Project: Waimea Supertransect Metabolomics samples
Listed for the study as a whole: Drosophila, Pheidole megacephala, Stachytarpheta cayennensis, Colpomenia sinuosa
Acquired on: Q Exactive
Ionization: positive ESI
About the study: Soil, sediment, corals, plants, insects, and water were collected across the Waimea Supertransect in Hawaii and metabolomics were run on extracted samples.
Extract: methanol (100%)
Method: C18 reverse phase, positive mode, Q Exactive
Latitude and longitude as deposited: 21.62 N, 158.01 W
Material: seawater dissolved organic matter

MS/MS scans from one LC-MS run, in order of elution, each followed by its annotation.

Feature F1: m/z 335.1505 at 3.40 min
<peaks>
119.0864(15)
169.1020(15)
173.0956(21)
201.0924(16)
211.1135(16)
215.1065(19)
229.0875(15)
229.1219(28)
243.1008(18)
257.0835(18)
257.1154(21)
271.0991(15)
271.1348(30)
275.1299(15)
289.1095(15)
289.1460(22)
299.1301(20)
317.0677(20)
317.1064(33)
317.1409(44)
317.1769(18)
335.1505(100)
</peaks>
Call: The ion is C18H23O6+. Confidence 1.00.
Assigned peaks: 119.0864 = C9H11+; 169.1020 = C13H13+; 201.0924 = C13H13O2+; 211.1135 = C15H15O+; 215.1065 = C14H15O2+; 229.0875 = C14H13O3+; 229.1219 = C15H17O2+; 271.1348 = C17H19O3+ loss of CH2O2 + H2O; 275.1299 = C16H19O4+ loss of C2H4O2; 289.1095 = C16H17O5+ loss of C2H6O; 289.1460 = C17H21O4+ loss of CH2O2; 299.1301 = C18H19O4+ loss of 2 H2O; 317.1409 = C18H21O5+ loss of H2O; 335.1505 = C18H23O6+ precursor

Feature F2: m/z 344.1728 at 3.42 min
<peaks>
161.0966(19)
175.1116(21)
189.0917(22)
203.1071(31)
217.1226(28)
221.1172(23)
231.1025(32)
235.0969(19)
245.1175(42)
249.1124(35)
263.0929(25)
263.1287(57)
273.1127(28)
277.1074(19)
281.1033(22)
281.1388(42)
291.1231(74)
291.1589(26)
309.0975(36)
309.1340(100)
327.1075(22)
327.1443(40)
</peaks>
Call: Likely formula C16H22O7 ([M+NH4]+, ion C16H26NO7+). Confidence 0.99.
Assigned peaks: 161.0966 = C11H13O+; 175.1116 = C12H15O+; 189.0917 = C12H13O2+; 203.1071 = C13H15O2+; 217.1226 = C14H17O2+; 221.1172 = C13H17O3+; 231.1025 = C14H15O3+; 235.0969 = C13H15O4+; 245.1175 = C15H17O3+ loss of CH9NO4; 249.1124 = C14H17O4+ loss of C2H9NO3; 263.0929 = C14H15O5+ loss of C2H11NO2; 263.1287 = C15H19O4+ loss of CH7NO3; 273.1127 = C16H17O4+ loss of H9NO3; 277.1074 = C15H17O5+ loss of CH9NO2; 281.1033 = C14H17O6+ loss of C2H9NO; 281.1388 = C15H21O5+ loss of CH5NO2; 291.1231 = C16H19O5+ loss of 2 H2O + NH3; 309.1340 = C16H21O6+ loss of H2O + NH3; 327.1443 = C16H23O7+ loss of NH3

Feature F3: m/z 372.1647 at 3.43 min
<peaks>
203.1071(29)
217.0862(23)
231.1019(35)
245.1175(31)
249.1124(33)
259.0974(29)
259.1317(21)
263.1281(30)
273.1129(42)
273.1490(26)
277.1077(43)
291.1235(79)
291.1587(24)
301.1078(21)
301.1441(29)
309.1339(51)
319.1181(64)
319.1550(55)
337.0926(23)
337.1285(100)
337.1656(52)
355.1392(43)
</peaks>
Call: Likely formula C17H22O8 ([M+NH4]+, ion C17H26NO8+). Confidence 0.95.
Assigned peaks: 203.1071 = C13H15O2+; 231.1019 = C14H15O3+; 245.1175 = C15H17O3+; 249.1124 = C14H17O4+; 259.0974 = C15H15O4+; 263.1281 = C15H19O4+; 273.1129 = C16H17O4+ loss of CH9NO4; 277.1077 = C15H17O5+ loss of C2H9NO3; 291.1235 = C16H19O5+ loss of CH7NO3; 301.1078 = C17H17O5+ loss of H9NO3; 309.1339 = C16H21O6+ loss of CH5NO2; 319.1181 = C17H19O6+ loss of 2 H2O + NH3; 337.1285 = C17H21O7+ loss of H2O + NH3; 355.1392 = C17H23O8+ loss of NH3

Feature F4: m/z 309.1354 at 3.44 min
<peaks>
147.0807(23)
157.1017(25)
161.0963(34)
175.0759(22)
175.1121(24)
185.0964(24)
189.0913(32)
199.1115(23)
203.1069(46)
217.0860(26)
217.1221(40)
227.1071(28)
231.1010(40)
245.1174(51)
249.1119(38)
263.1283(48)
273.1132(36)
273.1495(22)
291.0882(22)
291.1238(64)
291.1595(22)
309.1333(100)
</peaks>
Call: Likely formula C16H20O6 ([M+H]+, ion C16H21O6+). Confidence 0.93.
Assigned peaks: 147.0807 = C10H11O+; 157.1017 = C12H13+; 161.0963 = C11H13O+; 175.0759 = C11H11O2+; 175.1121 = C12H15O+; 185.0964 = C13H13O+; 189.0913 = C12H13O2+; 199.1115 = C14H15O+; 203.1069 = C13H15O2+; 217.0860 = C13H13O3+ loss of C3H8O3; 217.1221 = C14H17O2+ loss of C2H4O4; 227.1071 = C15H15O2+ loss of CH6O4; 245.1174 = C15H17O3+ loss of CH2O2 + H2O; 249.1119 = C14H17O4+ loss of C2H4O2; 263.1283 = C15H19O4+ loss of CH2O2; 273.1132 = C16H17O4+ loss of 2 H2O; 291.1238 = C16H19O5+ loss of H2O; 309.1333 = C16H21O6+ precursor

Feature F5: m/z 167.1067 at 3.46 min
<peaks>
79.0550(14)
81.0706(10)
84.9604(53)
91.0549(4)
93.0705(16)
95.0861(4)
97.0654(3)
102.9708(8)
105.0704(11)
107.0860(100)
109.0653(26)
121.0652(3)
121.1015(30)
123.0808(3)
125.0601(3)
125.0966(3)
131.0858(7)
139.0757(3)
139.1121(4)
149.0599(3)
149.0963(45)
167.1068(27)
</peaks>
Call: The ion is C10H15O2+. Confidence 1.00.
Assigned peaks: 79.0550 = C6H7+ loss of C4H8O2; 81.0706 = C6H9+ loss of C4H6O2; 91.0549 = C7H7+ loss of C3H8O2; 93.0705 = C7H9+ loss of C3H6O2; 105.0704 = C8H9+ loss of C2H6O2; 107.0860 = C8H11+ loss of C2H4O2; 109.0653 = C7H9O+ loss of C3H6O; 121.1015 = C9H13+ loss of CH2O2; 131.0858 = C10H11+ loss of 2 H2O; 149.0963 = C10H13O+ loss of H2O; 167.1068 = C10H15O2+ precursor
